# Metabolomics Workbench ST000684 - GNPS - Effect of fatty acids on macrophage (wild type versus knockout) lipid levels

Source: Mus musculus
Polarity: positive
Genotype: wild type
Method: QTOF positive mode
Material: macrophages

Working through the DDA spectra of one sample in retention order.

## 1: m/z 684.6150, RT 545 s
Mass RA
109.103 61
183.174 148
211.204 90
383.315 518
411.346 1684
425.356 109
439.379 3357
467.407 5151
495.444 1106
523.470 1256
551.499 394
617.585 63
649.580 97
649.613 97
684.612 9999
Level 3: TG 38:0 | C41H78O6 | [M+NH4]+.
Annotated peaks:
- 383.315 = C23H43O4+
- 411.346 = C25H47O4+
- 439.379 = C27H51O4+
- 467.407 = C29H55O4+
- 523.470 = C33H63O4+
- 551.499 = C35H67O4+
- 684.612 = precursor

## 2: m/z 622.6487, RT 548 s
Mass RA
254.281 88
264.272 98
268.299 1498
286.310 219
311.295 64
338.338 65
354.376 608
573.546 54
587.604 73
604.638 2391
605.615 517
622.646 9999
Ion C41H84NO2+, likely [M+H]+ of C41H83NO2; structure open. Class: Fatty Acyls. Estimated probability 0.97.
Annotated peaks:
- 268.299 = C18H38N+
- 286.310 = C18H40NO+
- 604.638 = C41H82NO+ loss of H2O
- 622.646 = precursor
Ranked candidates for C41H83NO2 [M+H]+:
- 0.19 CCCCCCCCCCCCCCCCCCCCCCC(=O)NC(C)C(O)CCCCCCCCCCCCCCC (in silico)
- 0.81 not listed

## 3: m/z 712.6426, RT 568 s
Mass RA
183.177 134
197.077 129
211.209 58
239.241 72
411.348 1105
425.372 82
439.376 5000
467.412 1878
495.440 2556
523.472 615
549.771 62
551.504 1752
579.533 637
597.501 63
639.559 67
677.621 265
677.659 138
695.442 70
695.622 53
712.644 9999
Lipid: TG 40:0 (C43H82O6, [M+NH4]+).
Annotated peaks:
- 411.348 = C25H47O4+
- 439.376 = C27H51O4+
- 467.412 = C29H55O4+
- 495.440 = C31H59O4+
- 523.472 = C33H63O4+
- 551.504 = C35H67O4+
- 579.533 = C37H71O4+
- 712.644 = precursor

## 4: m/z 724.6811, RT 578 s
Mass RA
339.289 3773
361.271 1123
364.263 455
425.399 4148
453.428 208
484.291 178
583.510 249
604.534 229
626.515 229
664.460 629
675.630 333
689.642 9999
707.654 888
Head-group and chain ions give diacylglycerol: DG 18:1_24:0, C45H86O5, [M+NH4]+. Chain lengths come from the fragments; sn-positions and double-bond positions are open.
Annotated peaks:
- 339.289 = C21H39O3+
- 361.271 = C23H37O3+
- 425.399 = C27H53O3+
- 689.642 = C45H85O4+ loss of H2O + NH3
- 707.654 = C45H87O5+ loss of NH3

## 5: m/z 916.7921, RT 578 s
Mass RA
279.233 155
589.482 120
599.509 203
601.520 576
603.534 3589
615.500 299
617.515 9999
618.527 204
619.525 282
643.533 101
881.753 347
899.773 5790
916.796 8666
Ion C57H106NO7+, likely [M+NH4]+ of C57H102O7; structure open. Class: Glycerolipids. Estimated probability 0.98.
Annotated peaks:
- 601.520 = C39H69O4+
- 603.534 = C39H71O4+
- 617.515 = C39H69O5+
- 899.773 = C57H103O7+ loss of NH3
- 916.796 = precursor

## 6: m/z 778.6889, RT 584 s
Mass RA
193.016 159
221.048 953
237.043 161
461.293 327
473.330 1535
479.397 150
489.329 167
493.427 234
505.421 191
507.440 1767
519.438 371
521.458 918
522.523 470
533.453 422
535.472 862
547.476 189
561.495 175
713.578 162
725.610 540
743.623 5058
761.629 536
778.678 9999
Level 3: TG 45:2 | C48H88O6 | [M+NH4]+.
Annotated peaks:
- 493.427 = C31H57O4+
- 507.440 = C32H59O4+
- 519.438 = C33H59O4+
- 521.458 = C33H61O4+
- 522.523 = C34H68NO2+
- 533.453 = C34H61O4+
- 535.472 = C34H63O4+

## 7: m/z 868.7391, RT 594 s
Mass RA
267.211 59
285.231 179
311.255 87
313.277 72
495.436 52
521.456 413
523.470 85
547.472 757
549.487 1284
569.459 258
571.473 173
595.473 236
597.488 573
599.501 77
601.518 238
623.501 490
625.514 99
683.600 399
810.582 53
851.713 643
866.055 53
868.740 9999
Lipid: TG 52:6 (C55H94O6, [M+NH4]+). Sum composition; the individual chains are not resolved.
Annotated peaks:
- 267.211 = C20H27+
- 521.456 = C33H61O4+
- 523.470 = C33H63O4+
- 547.472 = C35H63O4+
- 549.487 = C35H65O4+
- 569.459 = C37H61O4+
- 571.473 = C37H63O4+
- 595.473 = C39H63O4+
- 597.488 = C39H65O4+
- 599.501 = C39H67O4+
- 601.518 = C39H69O4+
- 623.501 = C41H67O4+
- 625.514 = C41H69O4+
- 683.600 = C45H79O4+
- 851.713 = C55H95O6+ loss of NH3
- 868.740 = precursor

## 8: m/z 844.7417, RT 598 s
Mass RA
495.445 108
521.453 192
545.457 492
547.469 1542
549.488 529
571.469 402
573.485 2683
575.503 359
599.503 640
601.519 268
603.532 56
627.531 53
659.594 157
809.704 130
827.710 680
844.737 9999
Level 3: TG 50:4 | C53H94O6 | [M+NH4]+. Only the total of carbons and double bonds is known.
Annotated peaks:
- 521.453 = C33H61O4+
- 545.457 = C35H61O4+
- 547.469 = C35H63O4+
- 549.488 = C35H65O4+
- 571.469 = C37H63O4+
- 573.485 = C37H65O4+
- 575.503 = C37H67O4+
- 599.503 = C39H67O4+
- 601.519 = C39H69O4+
- 659.594 = C43H79O4+
- 809.704 = C53H93O5+ loss of H2O + NH3
- 827.710 = C53H95O6+ loss of NH3
- 844.737 = precursor

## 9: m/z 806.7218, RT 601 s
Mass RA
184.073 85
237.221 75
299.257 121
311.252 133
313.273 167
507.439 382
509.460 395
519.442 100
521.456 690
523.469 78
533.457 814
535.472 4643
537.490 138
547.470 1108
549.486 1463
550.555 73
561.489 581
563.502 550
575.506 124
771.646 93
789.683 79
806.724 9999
Level 3: TG 47:2 | C50H92O6 | [M+NH4]+.
Annotated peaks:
- 507.439 = C32H59O4+
- 509.460 = C32H61O4+
- 521.456 = C33H61O4+
- 533.457 = C34H61O4+
- 535.472 = C34H63O4+
- 547.470 = C35H63O4+
- 549.486 = C35H65O4+
- 561.489 = C36H65O4+
- 563.502 = C36H67O4+
- 806.724 = precursor

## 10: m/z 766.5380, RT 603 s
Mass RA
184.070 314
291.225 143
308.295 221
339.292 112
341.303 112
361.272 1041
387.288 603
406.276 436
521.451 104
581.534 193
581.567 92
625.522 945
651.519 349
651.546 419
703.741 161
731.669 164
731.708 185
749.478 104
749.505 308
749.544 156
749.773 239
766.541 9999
Ion formula C43H77NO8P+; adduct and structure open. Class: Glycerophospholipids. Estimated probability 0.96.
Annotated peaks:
- 308.295 = C20H38NO+
- 339.292 = C24H37N+•
- 341.303 = C21H41O3+
- 361.272 = C23H37O3+
- 387.288 = C25H39O3+
- 406.276 = C27H36NO2+
- 581.567 = C41H73O+
- 625.522 = C41H69O4+
- 651.546 = C40H76O4P+
- 766.541 = precursor

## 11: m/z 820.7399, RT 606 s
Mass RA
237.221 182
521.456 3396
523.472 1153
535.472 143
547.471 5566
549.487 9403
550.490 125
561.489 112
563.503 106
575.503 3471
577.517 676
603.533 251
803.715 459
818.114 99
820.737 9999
[M+NH4]+ of TG 48:2, C51H94O6 (rule-based lipid annotation).
Annotated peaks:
- 521.456 = C33H61O4+
- 523.472 = C33H63O4+
- 547.471 = C35H63O4+
- 549.487 = C35H65O4+
- 575.503 = C37H67O4+
- 577.517 = C37H69O4+
- 803.715 = C51H95O6+ loss of NH3
- 820.737 = precursor

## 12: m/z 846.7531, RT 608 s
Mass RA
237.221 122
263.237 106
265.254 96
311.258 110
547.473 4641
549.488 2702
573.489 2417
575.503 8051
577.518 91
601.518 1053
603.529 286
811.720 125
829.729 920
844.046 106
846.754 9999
Lipid: TG 50:3 (C53H96O6, [M+NH4]+).
Annotated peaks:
- 547.473 = C35H63O4+
- 549.488 = C35H65O4+
- 573.489 = C37H65O4+
- 575.503 = C37H67O4+
- 601.518 = C39H69O4+
- 829.729 = C53H97O6+ loss of NH3
- 846.754 = precursor
